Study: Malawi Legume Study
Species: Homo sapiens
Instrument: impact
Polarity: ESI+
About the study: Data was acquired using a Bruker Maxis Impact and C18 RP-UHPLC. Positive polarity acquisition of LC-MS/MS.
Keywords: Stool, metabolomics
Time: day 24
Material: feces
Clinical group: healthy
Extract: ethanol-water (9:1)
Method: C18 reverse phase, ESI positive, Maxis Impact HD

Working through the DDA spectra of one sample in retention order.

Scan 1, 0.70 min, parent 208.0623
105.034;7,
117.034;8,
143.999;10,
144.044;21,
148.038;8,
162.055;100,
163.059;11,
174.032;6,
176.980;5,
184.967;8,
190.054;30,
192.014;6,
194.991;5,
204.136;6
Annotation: C10H10NO4+; most likely C10H9NO4 as [M+H]+. No structure assigned. (p = 0.94).
Peak assignments: 105.034: C7H5O+; 117.034: C8H5O+; 144.044: C9H6NO+; 148.038: C8H6NO2+; 162.055: C9H8NO2+
Ranked candidates for C10H9NO4 [M+H]+: 2-(6-hydroxy-2-oxo-1,3-dihydroindol-3-yl)acetic acid, O=C(O)CC1C(=O)Nc2cc(O)ccc21: 0.08; 2-(7-hydroxy-2-oxo-1,3-dihydroindol-3-yl)acetic acid, O=C(O)CC1C(=O)Nc2c(O)cccc21: 0.07; 2-(5-hydroxy-2-oxo-1,3-dihydroindol-3-yl)acetic acid, O=C(O)CC1C(=O)Nc2ccc(O)cc21 (in silico): 0.05; not listed: 0.80

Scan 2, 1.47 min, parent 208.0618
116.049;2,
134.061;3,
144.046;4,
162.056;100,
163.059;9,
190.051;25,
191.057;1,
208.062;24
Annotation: The ion is C10H10NO4+. (p = 1.00).
Peak assignments: 162.056: C9H8NO2+; 190.051: C10H8NO3+; 208.062: C10H10NO4+ (precursor)

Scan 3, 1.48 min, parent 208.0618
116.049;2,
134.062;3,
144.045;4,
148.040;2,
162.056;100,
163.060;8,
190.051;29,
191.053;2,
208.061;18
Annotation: The ion is C10H10NO4+. (p = 1.00).
Peak assignments: 144.045: C9H6NO+; 162.056: C9H8NO2+; 190.051: C10H8NO3+; 208.061: C10H10NO4+ (precursor)

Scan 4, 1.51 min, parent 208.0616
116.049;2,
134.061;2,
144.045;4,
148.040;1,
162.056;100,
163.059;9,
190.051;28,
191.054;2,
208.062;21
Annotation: The ion is C10H10NO4+. (p = 1.00).
Peak assignments: 162.056: C9H8NO2+; 190.051: C10H8NO3+; 208.062: C10H10NO4+ (precursor)

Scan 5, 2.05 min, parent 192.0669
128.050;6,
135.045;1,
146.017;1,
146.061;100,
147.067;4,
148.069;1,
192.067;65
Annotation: C10H10NO3+; most likely C10H9NO3 as [M+H]+. No structure assigned. (p = 0.99).
Peak assignments: 128.050: C9H6N+; 146.061: C9H8NO+; 192.067: C10H10NO3+ (precursor)
Ranked candidates for C10H9NO3 [M+H]+: (2-oxo-2,3-dihydro-1H-indol-3-yl)acetic acid, O=C(O)CC1C(O)=Nc2ccccc21: 0.22; 3-oxo-2,4-dihydro-1H-quinoline-2-carboxylic acid, O=C(O)C1Nc2ccccc2CC1=O: 0.06; 2-oxo-1,2,3,4-tetrahydroquinoline-4-carboxylic acid, O=C(O)C1CC(O)=Nc2ccccc21: 0.03; 5-hydroxyindole-3-acetic acid, O=C(O)Cc1c[nH]c2ccc(O)cc12: 0.03; not listed: 0.66

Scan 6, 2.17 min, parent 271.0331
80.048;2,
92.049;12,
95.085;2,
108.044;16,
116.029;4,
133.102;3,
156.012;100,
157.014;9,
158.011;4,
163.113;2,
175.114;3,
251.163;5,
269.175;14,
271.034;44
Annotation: [M+H]+ of C9H10N4O2S2: sulfamethizole, Cc1nnc(NS(=O)(=O)c2ccc(N)cc2)s1. (p = 0.91).
Peak assignments: 92.049: C6H6N+ from *c1ccc(N)cc1; 108.044: C6H6NO+; 156.012: C6H6NO2S+ from *S(=O)(=O)c1ccc(N)cc1; 271.034: C9H11N4O2S2+ (precursor)
Ranked candidates for C9H10N4O2S2 [M+H]+: sulfamethizole, Cc1nnc(NS(=O)(=O)c2ccc(N)cc2)s1: 0.91; not listed: 0.09

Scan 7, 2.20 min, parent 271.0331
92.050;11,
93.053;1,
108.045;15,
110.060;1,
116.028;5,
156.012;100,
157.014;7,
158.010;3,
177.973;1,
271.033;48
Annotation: [M+H]+, C9H10N4O2S2, Cc1nnc(NS(=O)(=O)c2ccc(N)cc2)s1, sulfamethizole [level 2].
Peak assignments: 92.050: C6H6N+ from *c1ccc(N)cc1; 108.045: C6H6NO+; 116.028: C3H6N3S+; 156.012: C6H6NO2S+ from *S(=O)(=O)c1ccc(N)cc1; 158.010: C6H8NS2+; 271.033: C9H11N4O2S2+ (precursor)

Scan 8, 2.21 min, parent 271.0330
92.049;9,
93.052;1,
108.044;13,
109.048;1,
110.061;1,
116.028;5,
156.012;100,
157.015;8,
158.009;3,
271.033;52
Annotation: sulfamethizole, C9H10N4O2S2, [M+H]+, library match (level 2). SMILES Cc1nnc(NS(=O)(=O)c2ccc(N)cc2)s1 Stereochemistry is not determined.
Peak assignments: 92.049: C6H6N+ from *c1ccc(N)cc1; 108.044: C6H6NO+; 116.028: C3H6N3S+; 156.012: C6H6NO2S+ from *S(=O)(=O)c1ccc(N)cc1; 158.009: C6H8NS2+; 271.033: C9H11N4O2S2+ (precursor)

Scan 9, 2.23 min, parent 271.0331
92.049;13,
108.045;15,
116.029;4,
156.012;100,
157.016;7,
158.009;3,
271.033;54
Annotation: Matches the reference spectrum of sulfamethizole. Formula C9H10N4O2S2, ion [M+H]+, structure Cc1nnc(NS(=O)(=O)c2ccc(N)cc2)s1.
Peak assignments: 92.049: C6H6N+ from *c1ccc(N)cc1; 108.045: C6H6NO+; 156.012: C6H6NO2S+ from *S(=O)(=O)c1ccc(N)cc1; 158.009: C6H8NS2+; 271.033: C9H11N4O2S2+ (precursor)

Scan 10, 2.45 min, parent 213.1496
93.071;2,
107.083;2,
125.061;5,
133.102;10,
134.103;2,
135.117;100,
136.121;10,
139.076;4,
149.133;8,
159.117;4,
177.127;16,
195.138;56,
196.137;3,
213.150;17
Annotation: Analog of gamma-Decalactone (CCCCCCC1CCC(=O)O1); mass difference +42.0106, +C2H2O. 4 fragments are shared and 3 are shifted. That gives C12H20O3 ([M+H]+). The formula is firmer than the structure.
Peak assignments: 93.071: C7H9+; 135.117: C10H15+; 139.076: C8H11O2+; 177.127: C12H17O+; 195.138: C12H19O2+; 213.150: C12H21O3+ (precursor)

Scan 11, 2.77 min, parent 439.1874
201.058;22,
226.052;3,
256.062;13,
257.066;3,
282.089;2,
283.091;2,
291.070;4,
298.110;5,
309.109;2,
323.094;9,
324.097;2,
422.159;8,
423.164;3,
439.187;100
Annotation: The ion is C24H27N2O6+. (p = 0.94).
Peak assignments: 256.062: C14H10NO4+; 283.091: C12H15N2O6+; 309.109: C14H17N2O6+; 422.159: C24H24NO6+; 439.187: C24H27N2O6+ (precursor)

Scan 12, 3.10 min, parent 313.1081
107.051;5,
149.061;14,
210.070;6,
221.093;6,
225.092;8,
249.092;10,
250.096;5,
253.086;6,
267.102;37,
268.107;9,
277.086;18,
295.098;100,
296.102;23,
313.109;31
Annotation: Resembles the [M+H]+ spectrum of Hydrangenol (O=C1OC(c2ccc(O)cc2)Cc2cccc(O)c21, m/z 257.0808); the precursor differs by +C3H4O. 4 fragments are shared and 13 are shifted. That gives C18H16O5 ([M+H]+). The scaffold is a hypothesis.
Peak assignments: 225.092: C15H13O2+; 249.092: C17H13O2+; 253.086: C16H13O3+; 267.102: C17H15O3+; 277.086: C18H13O3+; 295.098: C18H15O4+; 313.109: C18H17O5+ (precursor)

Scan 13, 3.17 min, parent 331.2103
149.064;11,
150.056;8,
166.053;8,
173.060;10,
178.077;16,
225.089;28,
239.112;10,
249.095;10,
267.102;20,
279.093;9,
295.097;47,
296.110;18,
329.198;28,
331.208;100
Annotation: Unknown.

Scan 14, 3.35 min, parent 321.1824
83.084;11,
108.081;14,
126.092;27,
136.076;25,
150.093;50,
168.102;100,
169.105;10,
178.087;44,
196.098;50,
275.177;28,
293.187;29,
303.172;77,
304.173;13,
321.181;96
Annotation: C17H25N2O4+; most likely C17H24N2O4 as [M+H]+. No structure assigned. (p = 0.90).
Peak assignments: 108.081: C7H10N+; 126.092: C7H12NO+; 136.076: C8H10NO+; 150.093: C9H12NO+; 168.102: C9H14NO2+; 178.087: C10H12NO2+; 196.098: C10H14NO3+; 275.177: C16H23N2O2+; 293.187: C16H25N2O3+; 303.172: C17H23N2O3+; 321.181: C17H25N2O4+ (precursor)

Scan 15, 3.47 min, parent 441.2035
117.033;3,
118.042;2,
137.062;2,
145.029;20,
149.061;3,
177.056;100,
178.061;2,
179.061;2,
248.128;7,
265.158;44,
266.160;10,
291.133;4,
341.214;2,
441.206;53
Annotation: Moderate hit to Diferuloyl putrescine, C(CCNC(=O)C=Cc1ccc(O)c(OC)c1)CNC(=O)C=Cc1ccc(O)c(OC)c1; C24H28N2O6 as [M+H]+. The formula is firmer than the structure.
Peak assignments: 117.033: C8H5O+; 145.029: C9H5O2+; 149.061: C9H9O2+; 177.056: C10H9O3+; 248.128: C14H18NO3+; 265.158: C19H21O+; 441.206: C24H29N2O6+ (precursor)

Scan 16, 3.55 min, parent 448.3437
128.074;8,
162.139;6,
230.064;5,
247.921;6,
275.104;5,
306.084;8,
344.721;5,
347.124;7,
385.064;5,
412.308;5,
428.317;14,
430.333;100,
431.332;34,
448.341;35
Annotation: The ion is C27H46NO4+. Class: Steroids and steroid derivatives. (p = 0.95).
Peak assignments: 430.333: C27H44NO3+; 448.341: C27H46NO4+ (precursor)

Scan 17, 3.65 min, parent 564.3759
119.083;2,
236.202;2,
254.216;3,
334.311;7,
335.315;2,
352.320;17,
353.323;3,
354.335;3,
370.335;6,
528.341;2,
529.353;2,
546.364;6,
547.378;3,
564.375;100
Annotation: C28H54NO10+; most likely C28H53NO10 as [M+H]+. No structure assigned. (p = 0.91).
Peak assignments: 236.202: C15H26NO+; 334.311: C22H40NO+; 352.320: C22H42NO2+; 354.335: C22H44NO2+; 546.364: C28H52NO9+; 564.375: C28H54NO10+ (precursor)
Ranked candidates for C28H53NO10 [M+H]+: CCCCC(C)C(OC(=O)CC(CC(=O)O)C(=O)O)C(O)CC(C)CC(O)CCCCC(O)CC(O)C(C)N: 0.27; CCCCC(C)C(O)C(CC(C)CC(O)CCCCC(O)CC(O)C(C)N)OC(=O)CC(CC(=O)O)C(=O)O: 0.23; CCCCC(C)C(O)C(CC(C)CC(O)CCCCCC(O)C(O)C(C)N)OC(=O)CC(CC(=O)O)C(=O)O: 0.11; CCCCC(C)C(OC(=O)CC(CC(=O)O)C(=O)O)C(O)CC(C)CC(O)CCCCCC(O)C(O)C(C)N (in silico): 0.03; not listed: 0.36

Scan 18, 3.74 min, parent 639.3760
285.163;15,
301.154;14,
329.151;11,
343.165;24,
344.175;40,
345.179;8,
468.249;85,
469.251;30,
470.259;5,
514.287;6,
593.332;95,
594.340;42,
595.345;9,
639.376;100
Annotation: C35H51N4O7+; most likely C35H50N4O7 as [M+H]+. No structure assigned. (p = 0.90).
Peak assignments: 285.163: C22H21+; 301.154: C17H21N2O3+; 329.151: C18H21N2O4+; 343.165: C19H23N2O4+; 344.175: C22H22N3O+; 468.249: C26H34N3O5+; 514.287: C28H40N3O6+; 593.332: C33H45N4O6+; 639.376: C35H51N4O7+ (precursor)

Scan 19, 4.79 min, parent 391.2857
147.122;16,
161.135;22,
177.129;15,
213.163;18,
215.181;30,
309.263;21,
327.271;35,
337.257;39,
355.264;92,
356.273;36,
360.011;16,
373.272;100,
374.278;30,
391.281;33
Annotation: The ion is C24H39O4+. Class: Steroids and steroid derivatives. (p = 1.00).
Peak assignments: 213.163: C16H21+; 215.181: C16H23+; 327.271: C23H35O+; 355.264: C24H35O2+; 373.272: C24H37O3+; 391.281: C24H39O4+ (precursor)
Ranked candidates for C24H38O4 [M+H]+: 3a,7k-chenodeoxy-cholic-acid, CC(CCC(=O)O)C1CCC2C3C(=O)CC4CC(O)CCC4(C)C3CCC12C: 0.07; CC(CCC(=O)O)C1CCC2C3CC(=O)C4CC(O)CCC4(C)C3CCC12C: 0.04; 3beta-Hydroxy-11-oxo-5beta-cholan-24-oic Acid, CC(CCC(=O)O)C1CCC2C3CCC4CC(O)CCC4(C)C3C(=O)CC12C: 0.04; 12-Ketolithocholic acid, CC(CCC(=O)O)C1CCC2C3CCC4CC(O)CCC4(C)C3CC(=O)C12C: 0.03; not listed: 0.82

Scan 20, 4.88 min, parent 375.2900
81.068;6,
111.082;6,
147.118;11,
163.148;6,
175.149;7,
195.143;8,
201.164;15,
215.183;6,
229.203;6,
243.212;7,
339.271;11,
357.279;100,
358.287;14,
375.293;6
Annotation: The ion is C24H39O3+. (p = 1.00).
Peak assignments: 163.148: C12H19+; 175.149: C13H19+; 201.164: C15H21+; 243.212: C18H27+; 357.279: C24H37O2+; 375.293: C24H39O3+ (precursor)
